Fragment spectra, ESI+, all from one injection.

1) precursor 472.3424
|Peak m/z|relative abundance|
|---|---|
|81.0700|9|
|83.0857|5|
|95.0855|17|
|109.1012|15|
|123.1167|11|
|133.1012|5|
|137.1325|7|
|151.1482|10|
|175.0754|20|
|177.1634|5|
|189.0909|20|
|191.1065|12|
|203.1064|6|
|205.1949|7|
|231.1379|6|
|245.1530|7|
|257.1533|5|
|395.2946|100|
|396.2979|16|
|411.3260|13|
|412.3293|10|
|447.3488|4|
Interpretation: Likely formula C29H42O4 ([M+NH4]+, ion C29H46NO4+). (p = 0.94). Retention 346 s.
Peak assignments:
  411.3260: C28H43O2+
  395.2946: C27H39O2+
  257.1533: C17H21O2+
  245.1530: C16H21O2+
  231.1379: C15H19O2+
  205.1949: C15H25+
  203.1064: C13H15O2+
  191.1065: C12H15O2+
  189.0909: C12H13O2+
  177.1634: C13H21+
  175.0754: C11H11O2+
  151.1482: C11H19+
  137.1325: C10H17+
  133.1012: C10H13+
  123.1167: C9H15+
  109.1012: C8H13+
  95.0855: C7H11+
  83.0857: C6H11+
  81.0700: C6H9+

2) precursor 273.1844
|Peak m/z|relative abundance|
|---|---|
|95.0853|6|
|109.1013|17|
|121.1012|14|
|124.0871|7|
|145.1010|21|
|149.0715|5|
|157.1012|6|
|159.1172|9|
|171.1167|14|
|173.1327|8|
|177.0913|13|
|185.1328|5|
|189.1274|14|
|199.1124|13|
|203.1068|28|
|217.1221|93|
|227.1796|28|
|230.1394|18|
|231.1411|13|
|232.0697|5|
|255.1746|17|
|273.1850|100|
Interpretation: Ion formula C18H25O2+; adduct and structure open. (p = 0.99). Retention 351 s.
Peak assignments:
  273.1850: C18H25O2+ precursor
  255.1746: C18H23O+
  227.1796: C17H23+
  217.1221: C14H17O2+
  203.1068: C13H15O2+
  199.1124: C14H15O+
  189.1274: C13H17O+
  185.1328: C14H17+
  177.0913: C11H13O2+
  173.1327: C13H17+
  171.1167: C13H15+
  159.1172: C12H15+
  157.1012: C12H13+
  145.1010: C11H13+
  121.1012: C9H13+
  109.1013: C8H13+
  95.0853: C7H11+

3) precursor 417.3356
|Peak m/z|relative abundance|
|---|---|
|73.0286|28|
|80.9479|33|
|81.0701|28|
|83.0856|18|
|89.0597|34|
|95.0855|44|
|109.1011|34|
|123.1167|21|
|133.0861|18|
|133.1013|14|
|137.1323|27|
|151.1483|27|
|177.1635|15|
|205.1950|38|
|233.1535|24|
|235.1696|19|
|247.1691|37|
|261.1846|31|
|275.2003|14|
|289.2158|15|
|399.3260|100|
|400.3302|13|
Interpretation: Likely formula C27H44O3 ([M+H]+, ion C27H45O3+). (p = 0.72). Retention 351 s.
Peak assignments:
  399.3260: C27H43O2+
  289.2158: C19H29O2+
  275.2003: C18H27O2+
  261.1846: C17H25O2+
  247.1691: C16H23O2+
  235.1696: C15H23O2+
  233.1535: C15H21O2+
  205.1950: C15H25+
  177.1635: C13H21+
  151.1483: C11H19+
  137.1323: C10H17+
  133.1013: C10H13+
  123.1167: C9H15+
  109.1011: C8H13+
  95.0855: C7H11+
  83.0856: C6H11+
  81.0701: C6H9+
  73.0286: C3H5O2+
Chance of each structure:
  0.07 CCC1(C)CCCC2(C)C1CCC1(C)C2CC(O)C2(C)C3C(=O)OC(C)C3CCC12 as [M+H]+ (in silico)
  0.06 CCC1C(O)C2C(CCC3(C)C(C(C)CCC(=O)O)CCC23C)C2(C)CCC(O)CC12 as [M+H-H2O]+
  0.04 CCC1C(O)C2C3CCC(C(C)CCC(=O)O)C3C(C)(C)CC2C2(C)CCC(O)CC12 as [M+H-H2O]+
  0.83 not listed

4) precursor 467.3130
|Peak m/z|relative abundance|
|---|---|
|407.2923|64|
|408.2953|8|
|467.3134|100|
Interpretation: Likely formula C28H44O4 ([M+Na]+, ion C28H44NaO4+). (p = 0.97). Retention 346 s.
Peak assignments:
  467.3134: C28H44NaO4+ precursor
  407.2923: C26H40NaO2+

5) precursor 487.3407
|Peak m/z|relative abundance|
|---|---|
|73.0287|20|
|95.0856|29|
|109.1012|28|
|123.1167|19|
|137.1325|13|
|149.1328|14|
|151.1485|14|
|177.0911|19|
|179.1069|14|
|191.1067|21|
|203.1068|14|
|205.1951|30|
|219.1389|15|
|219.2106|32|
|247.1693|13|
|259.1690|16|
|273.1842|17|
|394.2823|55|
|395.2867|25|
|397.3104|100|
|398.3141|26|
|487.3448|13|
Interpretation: Likely formula C30H46O5 ([M+H]+, ion C30H47O5+). (p = 0.92). Retention 348 s.
Peak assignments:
  487.3448: C30H47O5+ precursor
  397.3104: C27H41O2+
  273.1842: C18H25O2+
  259.1690: C17H23O2+
  247.1693: C16H23O2+
  219.2106: C16H27+
  219.1389: C14H19O2+
  205.1951: C15H25+
  203.1068: C13H15O2+
  191.1067: C12H15O2+
  179.1069: C11H15O2+
  177.0911: C11H13O2+
  151.1485: C11H19+
  149.1328: C11H17+
  137.1325: C10H17+
  123.1167: C9H15+
  109.1012: C8H13+
  95.0856: C7H11+
  73.0287: C3H5O2+

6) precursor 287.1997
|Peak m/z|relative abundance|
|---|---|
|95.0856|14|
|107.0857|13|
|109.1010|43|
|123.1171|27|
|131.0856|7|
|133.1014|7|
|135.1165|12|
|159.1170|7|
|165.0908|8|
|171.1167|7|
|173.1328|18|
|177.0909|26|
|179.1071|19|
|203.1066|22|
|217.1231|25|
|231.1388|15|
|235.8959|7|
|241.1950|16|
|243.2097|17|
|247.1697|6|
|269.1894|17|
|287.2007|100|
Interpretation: Ion formula C19H27O2+; adduct and structure open. (p = 1.00). Retention 349 s.
Peak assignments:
  287.2007: C19H27O2+ precursor
  269.1894: C19H25O+
  247.1697: C16H23O2+
  243.2097: C18H27+
  241.1950: C18H25+
  231.1388: C15H19O2+
  217.1231: C14H17O2+
  203.1066: C13H15O2+
  179.1071: C11H15O2+
  177.0909: C11H13O2+
  173.1328: C13H17+
  171.1167: C13H15+
  165.0908: C10H13O2+
  159.1170: C12H15+
  135.1165: C10H15+
  133.1014: C10H13+
  131.0856: C10H11+
  123.1171: C9H15+
  109.1010: C8H13+
  107.0857: C8H11+
  95.0856: C7H11+

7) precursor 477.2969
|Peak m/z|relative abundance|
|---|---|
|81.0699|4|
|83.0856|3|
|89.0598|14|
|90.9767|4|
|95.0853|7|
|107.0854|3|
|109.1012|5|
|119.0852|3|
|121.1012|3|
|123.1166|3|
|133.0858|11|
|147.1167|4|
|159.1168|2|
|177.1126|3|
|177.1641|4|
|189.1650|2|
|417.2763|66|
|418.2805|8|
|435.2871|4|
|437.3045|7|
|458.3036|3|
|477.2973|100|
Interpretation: Likely formula C29H42O4 ([M+Na]+, ion C29H42NaO4+). (p = 0.99). Retention 345 s.
Peak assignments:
  477.2973: C29H42NaO4+ precursor
  435.2871: C27H40NaO3+
  417.2763: C27H38NaO2+
  177.1641: C13H21+
  147.1167: C11H15+
  123.1166: C9H15+
  121.1012: C9H13+
  109.1012: C8H13+
  107.0854: C8H11+
  95.0853: C7H11+
  83.0856: C6H11+
  81.0699: C6H9+

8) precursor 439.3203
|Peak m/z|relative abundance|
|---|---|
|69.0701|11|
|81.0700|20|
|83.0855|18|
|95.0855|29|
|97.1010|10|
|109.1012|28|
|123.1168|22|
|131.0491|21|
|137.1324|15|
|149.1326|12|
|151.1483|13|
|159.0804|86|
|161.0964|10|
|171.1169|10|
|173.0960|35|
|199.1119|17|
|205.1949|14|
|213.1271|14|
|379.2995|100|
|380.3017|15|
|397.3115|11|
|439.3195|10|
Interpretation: Ion formula C29H43O3+; adduct and structure open. (p = 0.99). Retention 353 s.
Peak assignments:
  439.3195: C29H43O3+ precursor
  397.3115: C27H41O2+
  379.2995: C27H39O+
  213.1271: C15H17O+
  205.1949: C15H25+
  199.1119: C14H15O+
  173.0960: C12H13O+
  171.1169: C13H15+
  161.0964: C11H13O+
  159.0804: C11H11O+
  151.1483: C11H19+
  149.1326: C11H17+
  137.1324: C10H17+
  131.0491: C9H7O+
  123.1168: C9H15+
  109.1012: C8H13+
  97.1010: C7H13+
  95.0855: C7H11+
  83.0855: C6H11+
  81.0700: C6H9+
  69.0701: C5H9+

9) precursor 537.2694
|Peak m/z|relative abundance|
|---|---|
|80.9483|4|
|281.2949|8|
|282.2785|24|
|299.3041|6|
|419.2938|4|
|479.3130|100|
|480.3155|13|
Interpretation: Unassigned. Retention 350 s.

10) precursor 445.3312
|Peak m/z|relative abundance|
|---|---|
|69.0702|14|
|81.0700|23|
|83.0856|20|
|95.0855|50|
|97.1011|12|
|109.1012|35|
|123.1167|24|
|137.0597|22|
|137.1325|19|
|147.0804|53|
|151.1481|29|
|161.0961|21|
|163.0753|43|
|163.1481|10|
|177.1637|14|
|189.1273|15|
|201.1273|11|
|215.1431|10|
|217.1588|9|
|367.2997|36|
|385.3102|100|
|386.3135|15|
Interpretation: Ion formula C28H45O4+; adduct and structure open. (p = 1.00). Retention 346 s.
Peak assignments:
  385.3102: C26H41O2+
  367.2997: C26H39O+
  217.1588: C15H21O+
  215.1431: C15H19O+
  201.1273: C14H17O+
  189.1273: C13H17O+
  177.1637: C13H21+
  163.1481: C12H19+
  163.0753: C10H11O2+
  161.0961: C11H13O+
  151.1481: C11H19+
  147.0804: C10H11O+
  137.1325: C10H17+
  137.0597: C8H9O2+
  123.1167: C9H15+
  109.1012: C8H13+
  97.1011: C7H13+
  95.0855: C7H11+
  83.0856: C6H11+
  81.0700: C6H9+
  69.0702: C5H9+

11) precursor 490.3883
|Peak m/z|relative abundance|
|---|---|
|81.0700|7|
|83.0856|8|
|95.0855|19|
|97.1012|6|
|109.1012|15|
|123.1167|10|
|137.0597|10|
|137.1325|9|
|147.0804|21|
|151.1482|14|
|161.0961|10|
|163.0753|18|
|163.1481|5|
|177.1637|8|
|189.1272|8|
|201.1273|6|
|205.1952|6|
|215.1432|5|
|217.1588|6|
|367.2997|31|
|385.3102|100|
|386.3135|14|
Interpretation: Likely formula C30H48O4 ([M+NH4]+, ion C30H52NO4+). (p = 0.98). Retention 347 s.
Peak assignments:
  385.3102: C26H41O2+
  217.1588: C15H21O+
  215.1432: C15H19O+
  205.1952: C15H25+
  201.1273: C14H17O+
  189.1272: C13H17O+
  177.1637: C13H21+
  163.1481: C12H19+
  163.0753: C10H11O2+
  161.0961: C11H13O+
  151.1482: C11H19+
  147.0804: C10H11O+
  137.1325: C10H17+
  137.0597: C8H9O2+
  123.1167: C9H15+
  109.1012: C8H13+
  97.1012: C7H13+
  95.0855: C7H11+
  83.0856: C6H11+
  81.0700: C6H9+

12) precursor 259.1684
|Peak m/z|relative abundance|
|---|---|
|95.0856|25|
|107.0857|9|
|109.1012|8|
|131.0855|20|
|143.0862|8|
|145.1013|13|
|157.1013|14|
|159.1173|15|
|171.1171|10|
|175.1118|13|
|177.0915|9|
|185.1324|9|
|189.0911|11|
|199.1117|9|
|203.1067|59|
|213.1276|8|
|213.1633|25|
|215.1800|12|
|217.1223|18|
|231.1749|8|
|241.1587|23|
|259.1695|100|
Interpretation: Ion formula C17H23O2+; adduct and structure open. (p = 1.00). Retention 349 s.
Peak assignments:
  259.1695: C17H23O2+ precursor
  241.1587: C17H21O+
  231.1749: C16H23O+
  217.1223: C14H17O2+
  215.1800: C16H23+
  213.1633: C16H21+
  213.1276: C15H17O+
  203.1067: C13H15O2+
  199.1117: C14H15O+
  189.0911: C12H13O2+
  185.1324: C14H17+
  177.0915: C11H13O2+
  175.1118: C12H15O+
  171.1171: C13H15+
  159.1173: C12H15+
  157.1013: C12H13+
  145.1013: C11H13+
  143.0862: C11H11+
  131.0855: C10H11+
  109.1012: C8H13+
  107.0857: C8H11+
  95.0856: C7H11+

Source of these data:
Source given for the study: environmental samples
Mass spectrometer: Q Exactive
Preparation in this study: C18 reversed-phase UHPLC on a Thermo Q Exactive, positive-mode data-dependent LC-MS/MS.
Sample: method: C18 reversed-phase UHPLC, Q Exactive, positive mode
Data set: EMP 500 Metabolomics
Accession: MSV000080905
